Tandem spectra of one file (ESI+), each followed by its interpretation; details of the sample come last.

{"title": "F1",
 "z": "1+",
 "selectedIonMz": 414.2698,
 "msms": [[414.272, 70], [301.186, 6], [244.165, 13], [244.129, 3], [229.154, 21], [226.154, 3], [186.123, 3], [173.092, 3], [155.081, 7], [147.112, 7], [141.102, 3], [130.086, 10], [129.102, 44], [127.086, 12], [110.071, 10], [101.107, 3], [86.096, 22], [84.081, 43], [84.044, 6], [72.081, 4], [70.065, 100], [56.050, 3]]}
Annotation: C19H36N5O5+; most likely C19H35N5O5 as [M+H]+. No structure assigned. Class: Polypeptides. Estimated probability 0.96. RT = 1.1 min.
Peaks:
70.065 C4H8N+
84.044 C4H6NO+
84.081 C5H10N+
86.096 C5H12N+
110.071 C5H8N3+
127.086 C6H11N2O+
129.102 C6H13N2O+
130.086 C6H12NO2+
147.112 C6H15N2O2+
155.081 C7H11N2O2+
229.154 C11H21N2O3+
244.165 C11H22N3O3+
301.186 C13H25N4O4+
414.272 C19H36N5O5+ precursor
Structure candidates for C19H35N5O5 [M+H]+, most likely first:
CC(C)CC(N)C(=O)NCC(=O)N1CCCC1C(=O)NC(CCCCN)C(=O)O (in silico) (0.13)
CCC(C)C(N)C(=O)NCC(=O)N1CCCC1C(=O)NC(CCCCN)C(=O)O (in silico) (0.06)
not listed (0.81)

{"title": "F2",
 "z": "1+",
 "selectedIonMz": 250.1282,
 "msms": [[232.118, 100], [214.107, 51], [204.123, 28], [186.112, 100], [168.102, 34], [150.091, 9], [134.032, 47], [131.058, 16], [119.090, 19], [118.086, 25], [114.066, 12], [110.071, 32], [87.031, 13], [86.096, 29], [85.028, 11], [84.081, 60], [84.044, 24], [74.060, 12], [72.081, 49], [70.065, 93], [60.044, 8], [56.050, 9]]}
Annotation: C10H20NO6+; most likely C10H19NO6 as [M+H]+. No structure assigned. Estimated probability 0.93. RT = 0.4 min.
Peaks:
56.050 C3H6N+
60.044 C2H6NO+
70.065 C4H8N+
72.081 C4H10N+
74.060 C3H8NO+
84.044 C4H6NO+
84.081 C5H10N+
85.028 C4H5O2+
86.096 C5H12N+
118.086 C5H12NO2+
150.091 C9H12NO+
168.102 C9H14NO2+
186.112 C9H16NO3+
204.123 C9H18NO4+
214.107 C10H16NO4+
232.118 C10H18NO5+
Structure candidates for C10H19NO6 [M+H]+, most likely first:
CC(C)C(NCC1(O)OCC(O)C1O)C(=O)O (in silico) (0.14)
CC(C)C(NCC(=O)C(O)C(O)CO)C(=O)O (0.13)
O=C(O)CCCCNCC1(O)OCC(O)C1O (0.04)
not listed (0.69)

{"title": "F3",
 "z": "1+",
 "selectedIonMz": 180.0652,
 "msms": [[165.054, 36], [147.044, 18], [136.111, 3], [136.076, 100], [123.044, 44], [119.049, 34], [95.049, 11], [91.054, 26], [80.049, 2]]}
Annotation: Ion formula C9H10NO3+; adduct and structure open. Estimated probability 0.99. RT = 1.4 min.
Peaks:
91.054 C7H7+
95.049 C6H7O+
119.049 C8H7O+
123.044 C7H7O2+
136.076 C8H10NO+
Structure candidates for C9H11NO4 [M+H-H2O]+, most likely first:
dopa, NC(Cc1ccc(O)c(O)c1)C(=O)O (0.06)
N-Hydroxytyrosine, O=C(O)C(Cc1ccc(O)cc1)NO (0.04)
not listed (0.90)

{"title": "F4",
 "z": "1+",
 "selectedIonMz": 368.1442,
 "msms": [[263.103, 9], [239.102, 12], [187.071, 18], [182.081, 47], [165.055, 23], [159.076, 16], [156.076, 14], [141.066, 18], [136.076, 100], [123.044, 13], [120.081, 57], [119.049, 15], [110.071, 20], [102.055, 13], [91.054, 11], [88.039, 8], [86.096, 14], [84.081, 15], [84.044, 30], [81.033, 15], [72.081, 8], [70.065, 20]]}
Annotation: C16H22N3O7+; most likely C16H21N3O7 as [M+H]+. No structure assigned. Estimated probability 0.98. RT = 0.8 min.
Peaks:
70.065 C4H8N+
72.081 C4H10N+
81.033 C5H5O+
84.044 C4H6NO+
84.081 C5H10N+
86.096 C5H12N+
88.039 C3H6NO2+
91.054 C7H7+
102.055 C4H8NO2+
110.071 C5H8N3+
119.049 C8H7O+
120.081 C8H10N+
123.044 C7H7O2+
136.076 C8H10NO+
141.066 C6H9N2O2+
156.076 C6H10N3O2+
159.076 C6H11N2O3+
165.055 C9H9O3+
182.081 C9H12NO3+
187.071 C7H11N2O4+
239.102 C11H15N2O4+
263.103 C13H15N2O4+

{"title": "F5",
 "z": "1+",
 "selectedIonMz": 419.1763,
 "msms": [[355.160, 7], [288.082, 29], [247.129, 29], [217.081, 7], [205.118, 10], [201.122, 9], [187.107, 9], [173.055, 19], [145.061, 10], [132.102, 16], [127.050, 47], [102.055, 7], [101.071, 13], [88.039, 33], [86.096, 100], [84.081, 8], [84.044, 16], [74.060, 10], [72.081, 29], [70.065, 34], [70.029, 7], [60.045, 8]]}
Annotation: C16H27N4O9+; most likely C16H26N4O9 as [M+H]+. No structure assigned. Estimated probability 0.99. RT = 1.8 min.
Peaks:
60.045 C2H6NO+
70.029 C3H4NO+
70.065 C4H8N+
72.081 C4H10N+
74.060 C3H8NO+
84.044 C4H6NO+
84.081 C5H10N+
86.096 C5H12N+
88.039 C3H6NO2+
101.071 C4H9N2O+
102.055 C4H8NO2+
127.050 C5H7N2O2+
132.102 C6H14NO2+
145.061 C5H9N2O3+
173.055 C6H9N2O4+
187.107 C8H15N2O3+
201.122 C9H17N2O3+
205.118 C8H17N2O4+
217.081 C8H13N2O5+
247.129 C10H19N2O5+
288.082 C10H14N3O7+
355.160 C15H23N4O6+
Structure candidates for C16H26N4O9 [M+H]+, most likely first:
CCC(C)C(NC(=O)C(CC(=O)O)NC(=O)C(CC(=O)O)NC(=O)CN)C(=O)O (in silico) (0.08)
CC(C)CC(NC(=O)C(CC(=O)O)NC(=O)C(CC(=O)O)NC(=O)CN)C(=O)O (in silico) (0.06)
not listed (0.86)

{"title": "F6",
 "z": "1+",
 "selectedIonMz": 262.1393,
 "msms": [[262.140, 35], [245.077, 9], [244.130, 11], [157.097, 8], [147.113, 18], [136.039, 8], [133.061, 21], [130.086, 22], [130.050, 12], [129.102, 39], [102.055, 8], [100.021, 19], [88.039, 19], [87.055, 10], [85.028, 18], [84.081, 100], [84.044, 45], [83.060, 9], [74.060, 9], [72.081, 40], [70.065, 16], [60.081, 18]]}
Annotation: C10H20N3O5+; most likely C10H19N3O5 as [M+H]+. No structure assigned. Estimated probability 0.98. RT = 0.3 min.
Peaks:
60.081 C3H10N+
70.065 C4H8N+
72.081 C4H10N+
74.060 C3H8NO+
83.060 C4H7N2+
84.044 C4H6NO+
84.081 C5H10N+
85.028 C4H5O2+
87.055 C3H7N2O+
88.039 C3H6NO2+
102.055 C4H8NO2+
129.102 C6H13N2O+
130.050 C5H8NO3+
130.086 C6H12NO2+
133.061 C4H9N2O3+
136.039 C7H6NO2+
147.113 C6H15N2O2+
157.097 C7H13N2O2+
262.140 C10H20N3O5+ precursor
Structure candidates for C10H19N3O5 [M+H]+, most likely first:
Alpha-Aspartyl-lysine, NCCCCC(NC(=O)C(N)CC(=O)O)C(=O)O (0.10)
not listed (0.90)

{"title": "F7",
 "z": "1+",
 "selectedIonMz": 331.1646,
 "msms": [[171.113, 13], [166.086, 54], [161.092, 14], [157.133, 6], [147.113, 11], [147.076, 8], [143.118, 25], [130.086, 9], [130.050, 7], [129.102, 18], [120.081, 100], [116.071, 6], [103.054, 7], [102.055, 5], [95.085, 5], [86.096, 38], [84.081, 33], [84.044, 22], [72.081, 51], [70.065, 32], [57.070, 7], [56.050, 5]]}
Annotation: Ion formula C18H23N2O4+; adduct and structure open. Class: Carboxylic acids and derivatives. Estimated probability 1.00. RT = 0.7 min.
Peaks:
56.050 C3H6N+
57.070 C4H9+
70.065 C4H8N+
72.081 C4H10N+
84.044 C4H6NO+
84.081 C5H10N+
86.096 C5H12N+
95.085 C7H11+
102.055 C4H8NO2+
103.054 C8H7+
116.071 C5H10NO2+
120.081 C8H10N+
129.102 C6H13N2O+
130.050 C5H8NO3+
130.086 C6H12NO2+
143.118 C7H15N2O+
147.076 C5H11N2O3+
147.113 C6H15N2O2+
157.133 C8H17N2O+
161.092 C6H13N2O3+
166.086 C9H12NO2+
171.113 C8H15N2O2+

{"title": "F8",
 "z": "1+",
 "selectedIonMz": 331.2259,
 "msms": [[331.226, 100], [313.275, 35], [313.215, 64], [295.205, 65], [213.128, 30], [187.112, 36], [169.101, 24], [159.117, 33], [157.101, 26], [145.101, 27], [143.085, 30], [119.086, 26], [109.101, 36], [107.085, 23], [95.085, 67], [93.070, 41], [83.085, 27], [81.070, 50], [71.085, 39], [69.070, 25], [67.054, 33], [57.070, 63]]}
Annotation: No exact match. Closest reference: Alfaxalone, CC(=O)C1CCC2C3CCC4CC(O)CCC4(C)C3C(=O)CC12C ([M+H]+ 333.2424), shifted by -2.0157 (-H2). Formula C21H30O3, [M+H]+. The formula is firmer than the structure. RT = 0.1 min.
Peaks:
67.054 C5H7+
69.070 C5H9+
81.070 C6H9+
83.085 C6H11+
93.070 C7H9+
95.085 C7H11+
107.085 C8H11+
109.101 C8H13+
119.086 C9H11+
143.085 C11H11+
145.101 C11H13+
157.101 C12H13+
159.117 C12H15+
169.101 C13H13+
213.128 C15H17O+
295.205 C21H27O+
313.215 C21H29O2+
331.226 C21H31O3+ precursor

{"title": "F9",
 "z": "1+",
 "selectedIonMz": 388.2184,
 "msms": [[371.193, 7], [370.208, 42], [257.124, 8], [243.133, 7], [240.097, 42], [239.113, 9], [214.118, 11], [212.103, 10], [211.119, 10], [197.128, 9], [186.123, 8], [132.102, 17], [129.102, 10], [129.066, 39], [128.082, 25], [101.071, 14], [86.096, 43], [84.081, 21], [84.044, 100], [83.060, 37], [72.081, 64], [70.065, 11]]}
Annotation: C16H30N5O6+; most likely C16H29N5O6 as [M+H]+. No structure assigned. Class: Polypeptides. Estimated probability 1.00. RT = 1.6 min.
Peaks:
70.065 C4H8N+
72.081 C4H10N+
83.060 C4H7N2+
84.044 C4H6NO+
84.081 C5H10N+
86.096 C5H12N+
101.071 C4H9N2O+
128.082 C5H10N3O+
129.066 C5H9N2O2+
129.102 C6H13N2O+
132.102 C6H14NO2+
186.123 C8H16N3O2+
197.128 C10H17N2O2+
211.119 C9H15N4O2+
212.103 C9H14N3O3+
214.118 C9H16N3O3+
239.113 C10H15N4O3+
240.097 C10H14N3O4+
243.133 C11H19N2O4+
257.124 C10H17N4O4+
370.208 C16H28N5O5+
371.193 C16H27N4O6+
Structure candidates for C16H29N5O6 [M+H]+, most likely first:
Gln-Gln-Leu, CC(C)CC(NC(=O)C(CCC(N)=O)NC(=O)C(N)CCC(N)=O)C(=O)O (0.43)
Gln-Gln-Ile, CCC(C)C(NC(=O)C(CCC(N)=O)NC(=O)C(N)CCC(N)=O)C(=O)O (0.10)
not listed (0.47)

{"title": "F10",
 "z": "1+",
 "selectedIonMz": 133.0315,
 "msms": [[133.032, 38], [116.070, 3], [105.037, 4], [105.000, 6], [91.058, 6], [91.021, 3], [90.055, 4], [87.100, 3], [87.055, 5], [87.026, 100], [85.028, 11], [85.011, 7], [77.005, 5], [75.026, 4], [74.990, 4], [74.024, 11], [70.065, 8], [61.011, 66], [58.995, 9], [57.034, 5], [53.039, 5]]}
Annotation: C5H9O2S+; most likely C5H8O2S as [M+H]+. No structure assigned. Estimated probability 0.92. RT = 0.3 min.
Peaks:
53.039 C4H5+
57.034 C3H5O+
58.995 C2H3S+
61.011 C2H5S+
77.005 C2H5OS+
85.011 C4H5S+
85.028 C4H5O2+
87.026 C4H7S+
105.000 C3H5O2S+
133.032 C5H9O2S+ precursor
Structure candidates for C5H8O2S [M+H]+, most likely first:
3-methylsulfanyloxolan-2-one, CSC1CCOC1=O (0.42)
not listed (0.58)

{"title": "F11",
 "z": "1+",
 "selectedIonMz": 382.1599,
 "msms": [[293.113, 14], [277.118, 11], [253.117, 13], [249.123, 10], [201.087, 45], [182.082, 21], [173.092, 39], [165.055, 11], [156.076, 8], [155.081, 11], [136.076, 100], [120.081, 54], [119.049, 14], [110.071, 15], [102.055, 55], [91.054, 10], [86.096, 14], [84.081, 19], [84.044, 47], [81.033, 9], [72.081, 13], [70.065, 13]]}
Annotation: C17H24N3O7+; most likely C17H23N3O7 as [M+H]+. No structure assigned. Estimated probability 0.99. RT = 1.0 min.
Peaks:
70.065 C4H8N+
72.081 C4H10N+
81.033 C5H5O+
84.044 C4H6NO+
84.081 C5H10N+
86.096 C5H12N+
91.054 C7H7+
102.055 C4H8NO2+
110.071 C5H8N3+
119.049 C8H7O+
120.081 C8H10N+
136.076 C8H10NO+
155.081 C7H11N2O2+
156.076 C6H10N3O2+
165.055 C9H9O3+
173.092 C7H13N2O3+
182.082 C9H12NO3+
201.087 C8H13N2O4+
249.123 C13H17N2O3+
253.117 C12H17N2O4+
277.118 C14H17N2O4+
293.113 C14H17N2O5+
Structure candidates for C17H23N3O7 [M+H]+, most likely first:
Glu-Ala-Tyr, CC(NC(=O)C(N)CCC(=O)O)C(=O)NC(Cc1ccc(O)cc1)C(=O)O (0.49)
Ala-Glu-Tyr, CC(N)C(=O)NC(CCC(=O)O)C(=O)NC(Cc1ccc(O)cc1)C(=O)O (0.09)
not listed (0.42)

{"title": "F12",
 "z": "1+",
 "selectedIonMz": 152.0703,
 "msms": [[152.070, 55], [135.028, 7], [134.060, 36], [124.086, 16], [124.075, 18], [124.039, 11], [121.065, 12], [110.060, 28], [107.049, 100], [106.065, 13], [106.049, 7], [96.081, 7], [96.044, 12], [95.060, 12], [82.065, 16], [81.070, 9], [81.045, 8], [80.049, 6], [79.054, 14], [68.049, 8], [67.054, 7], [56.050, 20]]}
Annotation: Ion formula C8H10NO2+; adduct and structure open. Estimated probability 1.00. RT = 0.1 min.
Peaks:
56.050 C3H6N+
67.054 C5H7+
68.049 C4H6N+
79.054 C6H7+
80.049 C5H6N+
81.070 C6H9+
82.065 C5H8N+
96.044 C5H6NO+
96.081 C6H10N+
106.065 C7H8N+
107.049 C7H7O+
110.060 C6H8NO+
124.039 C6H6NO2+
124.075 C7H10NO+
134.060 C8H8NO+
152.070 C8H10NO2+ precursor

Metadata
MS platform: Q Exactive
Method: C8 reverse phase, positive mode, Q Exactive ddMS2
Run type: pooled QC
Study: Mice GIMap Small-Intestine Positive
MassIVE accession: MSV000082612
